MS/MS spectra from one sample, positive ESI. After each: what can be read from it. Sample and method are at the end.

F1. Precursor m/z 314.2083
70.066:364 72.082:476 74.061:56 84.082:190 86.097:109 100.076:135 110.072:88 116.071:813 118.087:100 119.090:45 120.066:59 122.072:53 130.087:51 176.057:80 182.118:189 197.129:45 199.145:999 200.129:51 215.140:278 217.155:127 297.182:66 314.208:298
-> Ion C15H28N3O4+, likely [M+H]+ of C15H27N3O4; structure open. Retention time: 8.0 min.
Peak formulas, by exact mass: 70.066 C4H8N+ | 72.082 C4H10N+ | 74.061 C3H8NO+ | 84.082 C5H10N+ | 86.097 C5H12N+ | 100.076 C5H10NO+ | 110.072 C5H8N3+ | 116.071 C5H10NO2+ | 118.087 C5H12NO2+ | 120.066 C4H10NO3+ | 122.072 C6H8N3+ | 130.087 C6H12NO2+ | 182.118 C10H16NO2+ | 197.129 C10H17N2O2+ | 199.145 C10H19N2O2+ | 200.129 C10H18NO3+ | 215.140 C10H19N2O3+ | 217.155 C10H21N2O3+ | 297.182 C15H25N2O4+ | 314.208 C15H28N3O4+ precursor

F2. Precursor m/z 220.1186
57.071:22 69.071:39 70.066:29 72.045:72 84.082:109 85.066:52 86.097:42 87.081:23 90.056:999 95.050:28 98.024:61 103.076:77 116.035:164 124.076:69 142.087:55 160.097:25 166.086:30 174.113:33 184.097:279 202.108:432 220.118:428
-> pantothenic acid, C9H17NO5, [M+H]+, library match (level 2). SMILES O=C(NCCC(=O)O)C(O)C(C)(C)CO. Belongs to Organic oxygen compounds / Organooxygen compounds. Retention time: 8.1 min.
Peak formulas, by exact mass: 57.071 C4H9+ | 69.071 C5H9+ | 72.045 C3H6NO+ | 85.066 C5H9O+ | 86.097 C5H12N+ | 87.081 C5H11O+ | 90.056 C3H8NO2+ | 95.050 C6H7O+ | 98.024 C4H4NO2+ | 103.076 C5H11O2+ (*C(O)C(C)(C)CO) | 116.035 C4H6NO3+ (*C(=O)NCCC(=O)O) | 124.076 C7H10NO+ | 142.087 C7H12NO2+ | 160.097 C7H14NO3+ (*CNC(=O)C(O)C(C)(C)CO) | 166.086 C9H12NO2+ | 174.113 C8H16NO3+ | 184.097 C9H14NO3+ | 202.108 C9H16NO4+ | 220.118 C9H18NO5+ precursor

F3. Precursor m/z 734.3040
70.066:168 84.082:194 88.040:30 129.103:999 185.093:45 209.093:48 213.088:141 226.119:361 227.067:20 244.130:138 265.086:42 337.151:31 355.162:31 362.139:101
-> The ion is C29H48N7O13S+. Class: Polypeptides. Retention time: 8.1 min.
Peak formulas, by exact mass: 70.066 C4H8N+ | 84.082 C5H10N+ | 129.103 C6H13N2O+ | 185.093 C8H13N2O3+ | 209.093 C10H13N2O3+ | 213.088 C9H13N2O4+ | 226.119 C10H16N3O3+ | 244.130 C10H18N3O4+

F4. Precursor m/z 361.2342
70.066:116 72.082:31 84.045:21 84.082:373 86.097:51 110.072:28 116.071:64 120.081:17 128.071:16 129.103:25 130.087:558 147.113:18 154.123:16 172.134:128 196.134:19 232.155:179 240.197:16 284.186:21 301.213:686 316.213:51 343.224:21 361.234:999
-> Ion C17H33N2O6+, likely [M+H]+ of C17H32N2O6; structure open. Class: Carboxylic acids and derivatives. Retention time: 8.3 min.
Peak formulas, by exact mass: 70.066 C4H8N+ | 72.082 C4H10N+ | 84.082 C5H10N+ | 86.097 C5H12N+ | 116.071 C5H10NO2+ | 130.087 C6H12NO2+ | 172.134 C9H18NO2+ | 232.155 C11H22NO4+ | 301.213 C15H29N2O4+ | 316.213 C16H30NO5+ | 361.234 C17H33N2O6+ precursor

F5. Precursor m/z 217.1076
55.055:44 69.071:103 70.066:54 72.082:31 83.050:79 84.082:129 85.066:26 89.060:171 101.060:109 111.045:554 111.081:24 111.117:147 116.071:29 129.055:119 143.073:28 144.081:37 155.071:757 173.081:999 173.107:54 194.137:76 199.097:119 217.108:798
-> Best formula C10H16O5 as [M+H]+; not identified further. Retention time: 8.3 min.
Peak formulas, by exact mass: 55.055 C4H7+ | 69.071 C5H9+ | 83.050 C5H7O+ | 89.060 C4H9O2+ | 101.060 C5H9O2+ | 111.045 C6H7O2+ | 111.117 C8H15+ | 129.055 C6H9O3+ | 155.071 C8H11O3+ | 173.081 C8H13O4+ | 199.097 C10H15O4+ | 217.108 C10H17O5+ precursor

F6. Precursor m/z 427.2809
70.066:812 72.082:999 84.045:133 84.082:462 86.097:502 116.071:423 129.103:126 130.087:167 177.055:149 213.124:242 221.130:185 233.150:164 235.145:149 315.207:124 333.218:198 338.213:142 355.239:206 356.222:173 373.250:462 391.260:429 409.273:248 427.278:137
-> Ion C22H39N2O6+, likely [M+H]+ of C22H38N2O6; structure open. Class: Carboxylic acids and derivatives. Retention time: 8.3 min.
Peak formulas, by exact mass: 70.066 C4H8N+ | 72.082 C4H10N+ | 84.045 C4H6NO+ | 84.082 C5H10N+ | 86.097 C5H12N+ | 116.071 C5H10NO2+ | 129.103 C6H13N2O+ | 130.087 C6H12NO2+ | 177.055 C10H9O3+ | 213.124 C10H17N2O3+ | 221.130 C12H17N2O2+ | 233.150 C10H21N2O4+ | 235.145 C13H19N2O2+ | 315.207 C19H27N2O2+ | 333.218 C19H29N2O3+ | 338.213 C22H28NO2+ | 355.239 C22H31N2O2+ | 356.222 C22H30NO3+ | 373.250 C22H33N2O3+ | 391.260 C22H35N2O4+ | 409.273 C22H37N2O5+ | 427.278 C22H39N2O6+ precursor

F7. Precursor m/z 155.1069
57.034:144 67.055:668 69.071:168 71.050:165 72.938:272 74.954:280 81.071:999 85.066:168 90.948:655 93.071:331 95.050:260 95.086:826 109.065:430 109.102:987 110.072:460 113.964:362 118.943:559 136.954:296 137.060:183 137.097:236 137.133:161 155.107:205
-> Ion C9H15O2+, likely [M+H]+ of C9H14O2; structure open. Retention time: 8.4 min.
Peak formulas, by exact mass: 57.034 C3H5O+ | 67.055 C5H7+ | 69.071 C5H9+ | 71.050 C4H7O+ | 81.071 C6H9+ | 85.066 C5H9O+ | 93.071 C7H9+ | 95.050 C6H7O+ | 95.086 C7H11+ | 109.065 C7H9O+ | 109.102 C8H13+ | 137.097 C9H13O+ | 155.107 C9H15O2+ precursor

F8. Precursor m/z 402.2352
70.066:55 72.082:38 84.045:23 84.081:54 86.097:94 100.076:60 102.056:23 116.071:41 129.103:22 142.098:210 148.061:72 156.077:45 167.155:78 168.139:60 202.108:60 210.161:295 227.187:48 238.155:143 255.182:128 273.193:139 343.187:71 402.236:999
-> Ion C17H32N5O6+, likely [M+H]+ of C17H31N5O6; structure open. Retention time: 8.4 min.
Peak formulas, by exact mass: 70.066 C4H8N+ | 72.082 C4H10N+ | 84.045 C4H6NO+ | 84.081 C5H10N+ | 86.097 C5H12N+ | 100.076 C5H10NO+ | 102.056 C4H8NO2+ | 116.071 C5H10NO2+ | 129.103 C6H13N2O+ | 142.098 C6H12N3O+ | 148.061 C5H10NO4+ | 156.077 C6H10N3O2+ | 167.155 C10H19N2+ | 168.139 C10H18NO+ | 202.108 C9H16NO4+ | 210.161 C11H20N3O+ | 227.187 C11H23N4O+ | 238.155 C12H20N3O2+ | 255.182 C12H23N4O2+ | 273.193 C12H25N4O3+ | 402.236 C17H32N5O6+ precursor

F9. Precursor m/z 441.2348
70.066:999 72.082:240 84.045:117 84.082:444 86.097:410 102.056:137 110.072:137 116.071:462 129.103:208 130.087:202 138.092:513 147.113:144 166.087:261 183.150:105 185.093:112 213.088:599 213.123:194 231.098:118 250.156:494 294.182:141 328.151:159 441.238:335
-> Ion C20H33N4O7+, likely [M+H]+ of C20H32N4O7; structure open. Retention time: 8.4 min.
Peak formulas, by exact mass: 70.066 C4H8N+ | 72.082 C4H10N+ | 84.045 C4H6NO+ | 84.082 C5H10N+ | 86.097 C5H12N+ | 102.056 C4H8NO2+ | 110.072 C5H8N3+ | 116.071 C5H10NO2+ | 129.103 C6H13N2O+ | 130.087 C6H12NO2+ | 138.092 C8H12NO+ | 147.113 C6H15N2O2+ | 166.087 C9H12NO2+ | 183.150 C10H19N2O+ | 185.093 C8H13N2O3+ | 213.088 C9H13N2O4+ | 231.098 C9H15N2O5+ | 250.156 C13H20N3O2+ | 294.182 C15H24N3O3+ | 328.151 C14H22N3O6+ | 441.238 C20H33N4O7+ precursor

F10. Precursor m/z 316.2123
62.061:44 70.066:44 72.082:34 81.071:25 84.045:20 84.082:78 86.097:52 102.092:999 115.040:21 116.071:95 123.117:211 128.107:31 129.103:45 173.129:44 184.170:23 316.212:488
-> Ion C16H30NO5+, likely [M+H]+ of C16H29NO5; structure open. Retention time: 8.4 min.
Peak formulas, by exact mass: 62.061 C2H8NO+ | 70.066 C4H8N+ | 84.082 C5H10N+ | 86.097 C5H12N+ | 102.092 C5H12NO+ | 116.071 C5H10NO2+ | 123.117 C9H15+ | 316.212 C16H30NO5+ precursor
Ranked candidates for C16H29NO5 [M+H]+: COC(=O)CCC(=O)OCCN1C(C)(C)CC(O)CC1(C)C, p=10% | CC1(C)CC(OC(=O)CCCC(=O)O)CC(C)(C)N1CCO (in silico), p=4% | COC(=O)CCC(=O)OC1CC(C)(C)N(CCO)C(C)(C)C1 (in silico), p=4% | not listed, p=82%

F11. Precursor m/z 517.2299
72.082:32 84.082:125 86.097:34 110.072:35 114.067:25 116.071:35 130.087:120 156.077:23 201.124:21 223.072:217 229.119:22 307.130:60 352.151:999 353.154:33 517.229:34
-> Unassigned. Retention time: 8.4 min.

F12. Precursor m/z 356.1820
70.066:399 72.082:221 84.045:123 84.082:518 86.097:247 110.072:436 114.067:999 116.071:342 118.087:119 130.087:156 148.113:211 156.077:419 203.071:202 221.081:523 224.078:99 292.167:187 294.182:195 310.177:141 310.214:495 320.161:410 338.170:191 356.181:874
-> Ion C16H26N3O6+, likely [M+H]+ of C16H25N3O6; structure open. Retention time: 8.4 min.
Peak formulas, by exact mass: 70.066 C4H8N+ | 72.082 C4H10N+ | 84.045 C4H6NO+ | 84.082 C5H10N+ | 86.097 C5H12N+ | 110.072 C5H8N3+ | 114.067 C4H8N3O+ | 116.071 C5H10NO2+ | 118.087 C5H12NO2+ | 130.087 C6H12NO2+ | 148.113 C10H14N+ | 156.077 C6H10N3O2+ | 221.081 C12H13O4+ | 292.167 C15H22N3O3+ | 294.182 C15H24N3O3+ | 310.177 C15H24N3O4+ | 320.161 C16H22N3O4+ | 356.181 C16H26N3O6+ precursor

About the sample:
Organism: Mus musculus
Mass spectrometer: Q-Exactive
Study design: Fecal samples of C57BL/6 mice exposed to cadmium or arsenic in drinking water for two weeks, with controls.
This injection: method: nanoLC Q-Exactive positive DDA; medium: drinking water; material: feces; strain: C57BL/6; time: 2 weeks exposure
Title: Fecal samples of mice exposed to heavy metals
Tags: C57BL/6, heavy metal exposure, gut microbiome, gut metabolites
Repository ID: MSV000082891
